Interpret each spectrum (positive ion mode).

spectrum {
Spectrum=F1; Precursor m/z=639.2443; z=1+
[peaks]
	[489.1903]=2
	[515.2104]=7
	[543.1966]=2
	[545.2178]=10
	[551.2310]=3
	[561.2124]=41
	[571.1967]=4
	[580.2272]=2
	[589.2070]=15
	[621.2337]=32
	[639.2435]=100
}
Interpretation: C35H35N4O8+; most likely C35H34N4O8 as [M+H]+. No structure assigned. Class: Tetrapyrroles and derivatives. Estimated probability 0.95. RT = 868 s.
Peak formulas, by exact mass: 561.2124 C33H29N4O5+ (C2H6O3 lost); 571.1967 C34H27N4O5+ (CH8O3 lost); 589.2070 C34H29N4O6+ (CH6O2 lost); 621.2337 C35H33N4O7+ (H2O lost); 639.2435 C35H35N4O8+ precursor

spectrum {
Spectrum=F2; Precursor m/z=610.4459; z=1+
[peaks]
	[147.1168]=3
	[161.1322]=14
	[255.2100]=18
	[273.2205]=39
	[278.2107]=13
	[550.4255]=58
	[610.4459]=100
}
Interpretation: Best ion formula, uncertain: C38H60NO5+. Estimated probability 0.90. RT = 869 s.
Peak formulas, by exact mass: 147.1168 C11H15+; 161.1322 C12H17+; 255.2100 C19H27+; 273.2205 C19H29O+; 278.2107 C17H28NO2+; 550.4255 C36H56NO3+ (C2H4O2 lost); 610.4459 C38H60NO5+ precursor

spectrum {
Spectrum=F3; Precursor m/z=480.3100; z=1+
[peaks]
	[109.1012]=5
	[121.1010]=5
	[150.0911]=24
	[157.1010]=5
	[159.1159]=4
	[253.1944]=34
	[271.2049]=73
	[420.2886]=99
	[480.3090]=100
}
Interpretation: Ion formula C30H42NO4+; adduct and structure open. Class: Steroids and steroid derivatives. Estimated probability 0.95. RT = 876 s.
Peak formulas, by exact mass: 109.1012 C8H13+; 121.1010 C9H13+; 150.0911 C9H12NO+; 157.1010 C12H13+; 159.1159 C12H15+; 253.1944 C19H25+; 271.2049 C19H27O+; 420.2886 C28H38NO2+ (C2H4O2 lost); 480.3090 C30H42NO4+ precursor

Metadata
Sample origin: Solanum pseudoquina
Acquired on: Q Exactive Plus
Preparation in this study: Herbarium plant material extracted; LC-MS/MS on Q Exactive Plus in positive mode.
Material: herbarium plant specimen
Method: positive mode, Q Exactive Plus
Study: RFA Herbarium Solanum samples 2018
MassIVE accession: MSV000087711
